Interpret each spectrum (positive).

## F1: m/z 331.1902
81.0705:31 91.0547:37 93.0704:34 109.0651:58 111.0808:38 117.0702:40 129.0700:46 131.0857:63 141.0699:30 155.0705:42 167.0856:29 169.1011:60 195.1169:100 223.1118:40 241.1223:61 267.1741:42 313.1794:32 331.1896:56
Ion formula C20H27O4+; adduct and structure open. Confidence 1.00. Eluted at 537 s.
Fragment ions: m/z 81.0705 C6H9+ | m/z 91.0547 C7H7+ | m/z 93.0704 C7H9+ | m/z 109.0651 C7H9O+ | m/z 111.0808 C7H11O+ | m/z 117.0702 C9H9+ | m/z 129.0700 C10H9+ | m/z 131.0857 C10H11+ | m/z 141.0699 C11H9+ | m/z 155.0705 C8H11O3+ | m/z 167.0856 C13H11+ | m/z 169.1011 C13H13+ | m/z 195.1169 C15H15+ | m/z 241.1223 C16H17O2+ | m/z 267.1741 C19H23O+ | m/z 331.1896 C20H27O4+ (precursor)

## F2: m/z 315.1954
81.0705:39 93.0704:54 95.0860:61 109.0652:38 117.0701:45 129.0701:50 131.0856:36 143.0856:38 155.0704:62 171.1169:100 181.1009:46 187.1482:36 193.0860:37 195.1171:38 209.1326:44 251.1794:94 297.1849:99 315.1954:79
Ion formula C20H27O3+; adduct and structure open. Confidence 1.00. Eluted at 527 s.
Fragment ions: m/z 81.0705 C6H9+ | m/z 93.0704 C7H9+ | m/z 95.0860 C7H11+ | m/z 109.0652 C7H9O+ | m/z 117.0701 C9H9+ | m/z 129.0701 C10H9+ | m/z 131.0856 C10H11+ | m/z 143.0856 C11H11+ | m/z 155.0704 C8H11O3+ | m/z 171.1169 C13H15+ | m/z 181.1009 C14H13+ | m/z 187.1482 C14H19+ | m/z 193.0860 C11H13O3+ | m/z 195.1171 C15H15+ | m/z 209.1326 C16H17+ | m/z 251.1794 C19H23+ | m/z 297.1849 C20H25O2+ | m/z 315.1954 C20H27O3+ (precursor)

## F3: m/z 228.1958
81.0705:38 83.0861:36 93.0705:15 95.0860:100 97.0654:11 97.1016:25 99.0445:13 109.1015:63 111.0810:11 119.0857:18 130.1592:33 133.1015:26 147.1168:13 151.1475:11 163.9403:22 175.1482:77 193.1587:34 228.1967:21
Ion formula C13H26NO2+; adduct and structure open. Confidence 1.00. Eluted at 522 s.
Fragment ions: m/z 81.0705 C6H9+ | m/z 83.0861 C6H11+ | m/z 93.0705 C7H9+ | m/z 95.0860 C7H11+ | m/z 97.0654 C6H9O+ | m/z 97.1016 C7H13+ | m/z 99.0445 C5H7O2+ | m/z 109.1015 C8H13+ | m/z 111.0810 C7H11O+ | m/z 119.0857 C9H11+ | m/z 130.1592 C8H20N+ | m/z 133.1015 C10H13+ | m/z 147.1168 C11H15+ | m/z 175.1482 C13H19+ | m/z 193.1587 C13H21O+ | m/z 228.1967 C13H26NO2+ (precursor)

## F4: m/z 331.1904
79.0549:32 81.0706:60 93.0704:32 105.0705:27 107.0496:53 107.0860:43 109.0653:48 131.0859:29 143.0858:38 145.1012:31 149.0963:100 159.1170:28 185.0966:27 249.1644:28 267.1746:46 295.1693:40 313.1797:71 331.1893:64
Ion formula C20H27O4+; adduct and structure open. Confidence 1.00. Eluted at 462 s.
Fragment ions: m/z 79.0549 C6H7+ | m/z 81.0706 C6H9+ | m/z 93.0704 C7H9+ | m/z 105.0705 C8H9+ | m/z 107.0496 C7H7O+ | m/z 107.0860 C8H11+ | m/z 109.0653 C7H9O+ | m/z 131.0859 C10H11+ | m/z 143.0858 C11H11+ | m/z 145.1012 C11H13+ | m/z 149.0963 C10H13O+ | m/z 159.1170 C12H15+ | m/z 185.0966 C13H13O+ | m/z 249.1644 C19H21+ | m/z 267.1746 C19H23O+ | m/z 295.1693 C20H23O2+ | m/z 313.1797 C20H25O3+ | m/z 331.1893 C20H27O4+ (precursor)

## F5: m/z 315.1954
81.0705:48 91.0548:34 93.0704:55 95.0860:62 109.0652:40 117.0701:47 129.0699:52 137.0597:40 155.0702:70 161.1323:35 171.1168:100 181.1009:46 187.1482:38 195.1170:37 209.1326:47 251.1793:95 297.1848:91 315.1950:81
Ion formula C20H27O3+; adduct and structure open. Confidence 1.00. Eluted at 534 s.
Fragment ions: m/z 81.0705 C6H9+ | m/z 91.0548 C7H7+ | m/z 93.0704 C7H9+ | m/z 95.0860 C7H11+ | m/z 109.0652 C7H9O+ | m/z 117.0701 C9H9+ | m/z 129.0699 C10H9+ | m/z 137.0597 C8H9O2+ | m/z 155.0702 C8H11O3+ | m/z 161.1323 C12H17+ | m/z 171.1168 C13H15+ | m/z 181.1009 C14H13+ | m/z 187.1482 C14H19+ | m/z 195.1170 C15H15+ | m/z 209.1326 C16H17+ | m/z 251.1793 C19H23+ | m/z 297.1848 C20H25O2+ | m/z 315.1950 C20H27O3+ (precursor)

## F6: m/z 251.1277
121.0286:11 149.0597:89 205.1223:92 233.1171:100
C14H19O4+; most likely C14H18O4 as [M+H]+. No structure assigned. Class: Organooxygen compounds. Confidence 1.00. Eluted at 481 s.
Fragment ions: m/z 121.0286 C7H5O2+ | m/z 149.0597 C9H9O2+ | m/z 205.1223 C13H17O2+ | m/z 233.1171 C14H17O3+
Candidates for C14H18O4 [M+H]+, with the chance of each: 22% 5-(4-ethoxyphenyl)-3-methyl-5-oxopentanoic acid, CCOc1ccc(C(=O)CC(C)CC(=O)O)cc1 | 17% 6-(4-ethoxyphenyl)-6-oxohexanoic acid, CCOc1ccc(C(=O)CCCCC(=O)O)cc1 | 61% other

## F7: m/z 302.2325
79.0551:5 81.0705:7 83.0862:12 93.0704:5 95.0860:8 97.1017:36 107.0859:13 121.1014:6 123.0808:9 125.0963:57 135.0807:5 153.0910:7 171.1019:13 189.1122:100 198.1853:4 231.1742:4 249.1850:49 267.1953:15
C16H32NO4+; most likely C16H28O4 as [M+NH4]+. No structure assigned. Confidence 0.93. Eluted at 485 s.
Fragment ions: m/z 79.0551 C6H7+ | m/z 81.0705 C6H9+ | m/z 83.0862 C6H11+ | m/z 93.0704 C7H9+ | m/z 95.0860 C7H11+ | m/z 97.1017 C7H13+ | m/z 107.0859 C8H11+ | m/z 121.1014 C9H13+ | m/z 123.0808 C8H11O+ | m/z 125.0963 C8H13O+ | m/z 135.0807 C9H11O+ | m/z 153.0910 C9H13O2+ | m/z 171.1019 C9H15O3+ | m/z 189.1122 C9H17O4+ | m/z 198.1853 C12H24NO+ | m/z 231.1742 C16H23O+ | m/z 249.1850 C16H25O2+ | m/z 267.1953 C16H27O3+

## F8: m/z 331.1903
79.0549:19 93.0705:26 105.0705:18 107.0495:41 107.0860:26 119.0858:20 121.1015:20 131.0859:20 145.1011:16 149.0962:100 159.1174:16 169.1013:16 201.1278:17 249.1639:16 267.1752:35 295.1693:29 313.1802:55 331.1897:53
Ion formula C20H27O4+; adduct and structure open. Confidence 1.00. Eluted at 477 s.
Fragment ions: m/z 79.0549 C6H7+ | m/z 93.0705 C7H9+ | m/z 105.0705 C8H9+ | m/z 107.0495 C7H7O+ | m/z 107.0860 C8H11+ | m/z 119.0858 C9H11+ | m/z 121.1015 C9H13+ | m/z 131.0859 C10H11+ | m/z 145.1011 C11H13+ | m/z 149.0962 C10H13O+ | m/z 159.1174 C12H15+ | m/z 169.1013 C13H13+ | m/z 201.1278 C14H17O+ | m/z 249.1639 C19H21+ | m/z 267.1752 C19H23O+ | m/z 295.1693 C20H23O2+ | m/z 313.1802 C20H25O3+ | m/z 331.1897 C20H27O4+ (precursor)

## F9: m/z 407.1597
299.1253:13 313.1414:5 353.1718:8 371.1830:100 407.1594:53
C20H29ClNaO5+; most likely C20H29ClO5 as [M+Na]+. No structure assigned. Confidence 0.98. Eluted at 473 s.
Fragment ions: m/z 299.1253 C16H20NaO4+ | m/z 313.1414 C17H22NaO4+ | m/z 371.1830 C20H28NaO5+ | m/z 407.1594 C20H29ClNaO5+ (precursor)

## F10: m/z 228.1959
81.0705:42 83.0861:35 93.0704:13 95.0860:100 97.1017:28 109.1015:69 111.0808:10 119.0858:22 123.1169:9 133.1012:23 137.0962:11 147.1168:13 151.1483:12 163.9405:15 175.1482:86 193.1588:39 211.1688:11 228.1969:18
Ion formula C13H26NO2+; adduct and structure open. Class: Fatty Acyls. Confidence 1.00. Eluted at 511 s.
Fragment ions: m/z 81.0705 C6H9+ | m/z 83.0861 C6H11+ | m/z 93.0704 C7H9+ | m/z 95.0860 C7H11+ | m/z 97.1017 C7H13+ | m/z 109.1015 C8H13+ | m/z 111.0808 C7H11O+ | m/z 119.0858 C9H11+ | m/z 123.1169 C9H15+ | m/z 133.1012 C10H13+ | m/z 147.1168 C11H15+ | m/z 151.1483 C11H19+ | m/z 175.1482 C13H19+ | m/z 193.1588 C13H21O+ | m/z 228.1969 C13H26NO2+ (precursor)

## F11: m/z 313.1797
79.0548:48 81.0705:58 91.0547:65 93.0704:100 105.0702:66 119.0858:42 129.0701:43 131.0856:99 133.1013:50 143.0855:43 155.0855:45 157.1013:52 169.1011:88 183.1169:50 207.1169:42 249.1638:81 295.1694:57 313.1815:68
Ion formula C20H25O3+; adduct and structure open. Confidence 0.94. Eluted at 513 s.
Fragment ions: m/z 79.0548 C6H7+ | m/z 81.0705 C6H9+ | m/z 91.0547 C7H7+ | m/z 93.0704 C7H9+ | m/z 105.0702 C8H9+ | m/z 119.0858 C9H11+ | m/z 129.0701 C10H9+ | m/z 131.0856 C10H11+ | m/z 133.1013 C10H13+ | m/z 143.0855 C11H11+ | m/z 155.0855 C12H11+ | m/z 157.1013 C12H13+ | m/z 169.1011 C13H13+ | m/z 183.1169 C14H15+ | m/z 207.1169 C16H15+ | m/z 249.1638 C19H21+ | m/z 295.1694 C20H23O2+ | m/z 313.1815 C20H25O3+ (precursor)

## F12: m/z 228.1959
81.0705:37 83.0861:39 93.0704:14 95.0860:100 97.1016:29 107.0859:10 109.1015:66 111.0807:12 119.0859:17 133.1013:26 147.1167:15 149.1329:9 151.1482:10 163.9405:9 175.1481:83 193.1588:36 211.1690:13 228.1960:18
Ion formula C13H26NO2+; adduct and structure open. Confidence 1.00. Eluted at 505 s.
Fragment ions: m/z 81.0705 C6H9+ | m/z 83.0861 C6H11+ | m/z 93.0704 C7H9+ | m/z 95.0860 C7H11+ | m/z 97.1016 C7H13+ | m/z 107.0859 C8H11+ | m/z 109.1015 C8H13+ | m/z 111.0807 C7H11O+ | m/z 119.0859 C9H11+ | m/z 133.1013 C10H13+ | m/z 147.1167 C11H15+ | m/z 149.1329 C11H17+ | m/z 151.1482 C11H19+ | m/z 175.1481 C13H19+ | m/z 193.1588 C13H21O+ | m/z 211.1690 C13H23O2+ | m/z 228.1960 C13H26NO2+ (precursor)

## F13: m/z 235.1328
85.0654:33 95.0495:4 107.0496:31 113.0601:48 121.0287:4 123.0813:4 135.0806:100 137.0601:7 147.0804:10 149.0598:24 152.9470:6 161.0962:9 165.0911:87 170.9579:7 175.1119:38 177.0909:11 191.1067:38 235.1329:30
Ion formula C14H19O3+; adduct and structure open. Confidence 1.00. Eluted at 532 s.
Fragment ions: m/z 85.0654 C5H9O+ | m/z 95.0495 C6H7O+ | m/z 107.0496 C7H7O+ | m/z 113.0601 C6H9O2+ | m/z 135.0806 C9H11O+ | m/z 137.0601 C8H9O2+ | m/z 147.0804 C10H11O+ | m/z 149.0598 C9H9O2+ | m/z 161.0962 C11H13O+ | m/z 165.0911 C10H13O2+ | m/z 175.1119 C12H15O+ | m/z 177.0909 C11H13O2+ | m/z 191.1067 C12H15O2+ | m/z 235.1329 C14H19O3+ (precursor)

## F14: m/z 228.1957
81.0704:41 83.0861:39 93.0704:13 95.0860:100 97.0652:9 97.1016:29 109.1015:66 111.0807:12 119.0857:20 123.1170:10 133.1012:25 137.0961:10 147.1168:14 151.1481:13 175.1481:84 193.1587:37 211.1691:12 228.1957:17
Ion formula C13H26NO2+; adduct and structure open. Class: Fatty Acyls. Confidence 1.00. Eluted at 489 s.
Fragment ions: m/z 81.0704 C6H9+ | m/z 83.0861 C6H11+ | m/z 93.0704 C7H9+ | m/z 95.0860 C7H11+ | m/z 97.0652 C6H9O+ | m/z 97.1016 C7H13+ | m/z 109.1015 C8H13+ | m/z 111.0807 C7H11O+ | m/z 119.0857 C9H11+ | m/z 123.1170 C9H15+ | m/z 133.1012 C10H13+ | m/z 147.1168 C11H15+ | m/z 151.1481 C11H19+ | m/z 175.1481 C13H19+ | m/z 193.1587 C13H21O+ | m/z 211.1691 C13H23O2+ | m/z 228.1957 C13H26NO2+ (precursor)

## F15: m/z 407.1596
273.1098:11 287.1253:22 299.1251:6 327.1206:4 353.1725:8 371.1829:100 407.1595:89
C20H29ClNaO5+; most likely C20H29ClO5 as [M+Na]+. No structure assigned. Confidence 0.98. Eluted at 484 s.
Fragment ions: m/z 273.1098 C14H18NaO4+ | m/z 287.1253 C15H20NaO4+ | m/z 371.1829 C20H28NaO5+ | m/z 407.1595 C20H29ClNaO5+ (precursor)

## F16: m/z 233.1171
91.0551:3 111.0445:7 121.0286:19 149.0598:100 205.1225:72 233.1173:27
Ion formula C14H17O3+; adduct and structure open. Confidence 1.00. Eluted at 486 s.
Fragment ions: m/z 111.0445 C6H7O2+ | m/z 121.0286 C7H5O2+ | m/z 149.0598 C9H9O2+ | m/z 205.1225 C13H17O2+ | m/z 233.1173 C14H17O3+ (precursor)

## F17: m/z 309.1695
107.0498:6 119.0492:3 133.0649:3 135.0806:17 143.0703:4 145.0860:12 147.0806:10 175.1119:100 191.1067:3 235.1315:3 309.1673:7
Ion formula C17H25O5+; adduct and structure open. Confidence 0.97. Eluted at 496 s.
Fragment ions: m/z 107.0498 C7H7O+ | m/z 135.0806 C9H11O+ | m/z 143.0703 C7H11O3+ | m/z 145.0860 C7H13O3+ | m/z 147.0806 C10H11O+ | m/z 175.1119 C12H15O+ | m/z 309.1673 C17H25O5+ (precursor)

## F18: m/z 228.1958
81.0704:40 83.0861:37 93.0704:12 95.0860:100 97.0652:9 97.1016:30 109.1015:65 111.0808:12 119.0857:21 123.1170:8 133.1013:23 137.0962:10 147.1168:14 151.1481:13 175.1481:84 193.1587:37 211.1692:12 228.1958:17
Ion formula C13H26NO2+; adduct and structure open. Class: Fatty Acyls. Confidence 1.00. Eluted at 499 s.
Fragment ions: m/z 81.0704 C6H9+ | m/z 83.0861 C6H11+ | m/z 93.0704 C7H9+ | m/z 95.0860 C7H11+ | m/z 97.0652 C6H9O+ | m/z 97.1016 C7H13+ | m/z 109.1015 C8H13+ | m/z 111.0808 C7H11O+ | m/z 119.0857 C9H11+ | m/z 123.1170 C9H15+ | m/z 133.1013 C10H13+ | m/z 147.1168 C11H15+ | m/z 151.1481 C11H19+ | m/z 175.1481 C13H19+ | m/z 193.1587 C13H21O+ | m/z 211.1692 C13H23O2+ | m/z 228.1958 C13H26NO2+ (precursor)

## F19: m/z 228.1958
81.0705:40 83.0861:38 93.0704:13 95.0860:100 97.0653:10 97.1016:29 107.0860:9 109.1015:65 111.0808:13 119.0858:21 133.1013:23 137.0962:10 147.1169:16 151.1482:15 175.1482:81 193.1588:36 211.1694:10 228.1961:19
Ion formula C13H26NO2+; adduct and structure open. Confidence 1.00. Eluted at 483 s.
Fragment ions: m/z 81.0705 C6H9+ | m/z 83.0861 C6H11+ | m/z 93.0704 C7H9+ | m/z 95.0860 C7H11+ | m/z 97.0653 C6H9O+ | m/z 97.1016 C7H13+ | m/z 107.0860 C8H11+ | m/z 109.1015 C8H13+ | m/z 111.0808 C7H11O+ | m/z 119.0858 C9H11+ | m/z 133.1013 C10H13+ | m/z 147.1169 C11H15+ | m/z 151.1482 C11H19+ | m/z 175.1482 C13H19+ | m/z 193.1588 C13H21O+ | m/z 211.1694 C13H23O2+ | m/z 228.1961 C13H26NO2+ (precursor)

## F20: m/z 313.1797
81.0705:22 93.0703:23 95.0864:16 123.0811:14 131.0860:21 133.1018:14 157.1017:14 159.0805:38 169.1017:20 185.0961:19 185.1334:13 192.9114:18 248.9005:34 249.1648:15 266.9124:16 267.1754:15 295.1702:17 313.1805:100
Ion formula C20H25O3+; adduct and structure open. Confidence 0.94. Eluted at 485 s.
Fragment ions: m/z 81.0705 C6H9+ | m/z 93.0703 C7H9+ | m/z 95.0864 C7H11+ | m/z 123.0811 C8H11O+ | m/z 131.0860 C10H11+ | m/z 133.1018 C10H13+ | m/z 157.1017 C12H13+ | m/z 159.0805 C11H11O+ | m/z 169.1017 C13H13+ | m/z 185.0961 C13H13O+ | m/z 185.1334 C14H17+ | m/z 249.1648 C19H21+ | m/z 267.1754 C19H23O+ | m/z 295.1702 C20H23O2+ | m/z 313.1805 C20H25O3+ (precursor)

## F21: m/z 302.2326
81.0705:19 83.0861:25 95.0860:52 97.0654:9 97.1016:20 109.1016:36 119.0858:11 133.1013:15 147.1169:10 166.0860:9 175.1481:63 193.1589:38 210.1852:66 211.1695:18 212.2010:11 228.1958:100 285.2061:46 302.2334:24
Ion formula C16H32NO4+; adduct and structure open. Confidence 0.93. Eluted at 471 s.
Fragment ions: m/z 81.0705 C6H9+ | m/z 83.0861 C6H11+ | m/z 95.0860 C7H11+ | m/z 97.0654 C6H9O+ | m/z 97.1016 C7H13+ | m/z 109.1016 C8H13+ | m/z 119.0858 C9H11+ | m/z 133.1013 C10H13+ | m/z 147.1169 C11H15+ | m/z 166.0860 C9H12NO2+ | m/z 175.1481 C13H19+ | m/z 193.1589 C13H21O+ | m/z 210.1852 C13H24NO+ | m/z 211.1695 C13H23O2+ | m/z 212.2010 C13H26NO+ | m/z 228.1958 C13H26NO2+ | m/z 285.2061 C16H29O4+ | m/z 302.2334 C16H32NO4+ (precursor)

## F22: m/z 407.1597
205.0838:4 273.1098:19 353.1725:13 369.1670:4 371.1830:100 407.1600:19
C20H29ClNaO5+; most likely C20H29ClO5 as [M+Na]+. No structure assigned. Confidence 0.98. Eluted at 461 s.
Fragment ions: m/z 273.1098 C14H18NaO4+ | m/z 371.1830 C20H28NaO5+ | m/z 407.1600 C20H29ClNaO5+ (precursor)

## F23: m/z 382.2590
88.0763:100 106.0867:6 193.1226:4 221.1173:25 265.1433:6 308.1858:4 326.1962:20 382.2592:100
C21H36NO5+; most likely C21H35NO5 as [M+H]+. No structure assigned. Confidence 0.92. Eluted at 478 s.
Fragment ions: m/z 88.0763 C4H10NO+ | m/z 106.0867 C4H12NO2+ | m/z 193.1226 C12H17O2+ | m/z 221.1173 C13H17O3+ | m/z 265.1433 C15H21O4+ | m/z 326.1962 C17H28NO5+ | m/z 382.2592 C21H36NO5+ (precursor)

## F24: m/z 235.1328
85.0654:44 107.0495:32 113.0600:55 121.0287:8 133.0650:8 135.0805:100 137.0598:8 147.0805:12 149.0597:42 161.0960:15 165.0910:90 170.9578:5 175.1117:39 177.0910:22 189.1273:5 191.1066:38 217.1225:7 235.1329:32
Ion formula C14H19O3+; adduct and structure open. Confidence 1.00. Eluted at 538 s.
Fragment ions: m/z 85.0654 C5H9O+ | m/z 107.0495 C7H7O+ | m/z 113.0600 C6H9O2+ | m/z 121.0287 C7H5O2+ | m/z 133.0650 C9H9O+ | m/z 135.0805 C9H11O+ | m/z 137.0598 C8H9O2+ | m/z 147.0805 C10H11O+ | m/z 149.0597 C9H9O2+ | m/z 161.0960 C11H13O+ | m/z 165.0910 C10H13O2+ | m/z 175.1117 C12H15O+ | m/z 177.0910 C11H13O2+ | m/z 189.1273 C13H17O+ | m/z 191.1066 C12H15O2+ | m/z 217.1225 C14H17O2+ | m/z 235.1329 C14H19O3+ (precursor)

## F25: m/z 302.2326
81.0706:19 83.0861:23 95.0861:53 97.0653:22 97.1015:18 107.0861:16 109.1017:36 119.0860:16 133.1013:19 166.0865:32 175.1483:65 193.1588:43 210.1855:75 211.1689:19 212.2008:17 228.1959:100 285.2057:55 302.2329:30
Ion formula C16H32NO4+; adduct and structure open. Confidence 0.93. Eluted at 466 s.
Fragment ions: m/z 81.0706 C6H9+ | m/z 83.0861 C6H11+ | m/z 95.0861 C7H11+ | m/z 97.0653 C6H9O+ | m/z 97.1015 C7H13+ | m/z 107.0861 C8H11+ | m/z 109.1017 C8H13+ | m/z 119.0860 C9H11+ | m/z 133.1013 C10H13+ | m/z 166.0865 C9H12NO2+ | m/z 175.1483 C13H19+ | m/z 193.1588 C13H21O+ | m/z 210.1855 C13H24NO+ | m/z 211.1689 C13H23O2+ | m/z 212.2008 C13H26NO+ | m/z 228.1959 C13H26NO2+ | m/z 302.2329 C16H32NO4+ (precursor)

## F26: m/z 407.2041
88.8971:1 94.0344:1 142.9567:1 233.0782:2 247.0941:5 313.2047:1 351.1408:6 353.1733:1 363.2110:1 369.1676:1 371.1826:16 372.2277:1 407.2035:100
Unassigned. Eluted at 507 s.

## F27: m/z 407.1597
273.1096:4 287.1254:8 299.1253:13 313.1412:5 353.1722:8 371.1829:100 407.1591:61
C20H29ClNaO5+; most likely C20H29ClO5 as [M+Na]+. No structure assigned. Confidence 0.98. Eluted at 479 s.
Fragment ions: m/z 287.1254 C15H20NaO4+ | m/z 299.1253 C16H20NaO4+ | m/z 313.1412 C17H22NaO4+ | m/z 371.1829 C20H28NaO5+ | m/z 407.1591 C20H29ClNaO5+ (precursor)

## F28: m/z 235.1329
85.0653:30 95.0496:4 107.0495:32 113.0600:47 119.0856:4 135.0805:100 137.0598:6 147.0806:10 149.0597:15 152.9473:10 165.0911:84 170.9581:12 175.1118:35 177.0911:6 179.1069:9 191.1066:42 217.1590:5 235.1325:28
Ion formula C14H19O3+; adduct and structure open. Confidence 1.00. Eluted at 526 s.
Fragment ions: m/z 85.0653 C5H9O+ | m/z 95.0496 C6H7O+ | m/z 107.0495 C7H7O+ | m/z 113.0600 C6H9O2+ | m/z 135.0805 C9H11O+ | m/z 137.0598 C8H9O2+ | m/z 147.0806 C10H11O+ | m/z 149.0597 C9H9O2+ | m/z 165.0911 C10H13O2+ | m/z 175.1118 C12H15O+ | m/z 177.0911 C11H13O2+ | m/z 179.1069 C11H15O2+ | m/z 191.1066 C12H15O2+ | m/z 235.1325 C14H19O3+ (precursor)

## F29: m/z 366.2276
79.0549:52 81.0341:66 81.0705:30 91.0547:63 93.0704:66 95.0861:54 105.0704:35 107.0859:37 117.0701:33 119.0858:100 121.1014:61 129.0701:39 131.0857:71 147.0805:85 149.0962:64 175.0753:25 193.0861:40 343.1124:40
C20H32NO5+; most likely C20H28O5 as [M+NH4]+. No structure assigned. Confidence 0.99. Eluted at 478 s.
Fragment ions: m/z 79.0549 C6H7+ | m/z 81.0341 C5H5O+ | m/z 81.0705 C6H9+ | m/z 91.0547 C7H7+ | m/z 93.0704 C7H9+ | m/z 95.0861 C7H11+ | m/z 105.0704 C8H9+ | m/z 107.0859 C8H11+ | m/z 117.0701 C9H9+ | m/z 119.0858 C9H11+ | m/z 121.1014 C9H13+ | m/z 129.0701 C10H9+ | m/z 131.0857 C10H11+ | m/z 147.0805 C10H11O+ | m/z 149.0962 C10H13O+ | m/z 175.0753 C11H11O2+ | m/z 193.0861 C11H13O3+

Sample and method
Source: Pseudo-nitzschia multiseries
Mass spectrometer: Q Exactive
Preparation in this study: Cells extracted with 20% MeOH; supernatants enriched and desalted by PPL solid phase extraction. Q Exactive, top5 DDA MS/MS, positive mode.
Sample metadata: extract: 20% methanol; material: cell extract; method: Q Exactive, positive mode, top5 DDA
Study: Pseudonitzschia Cell Extracts 191228
Repository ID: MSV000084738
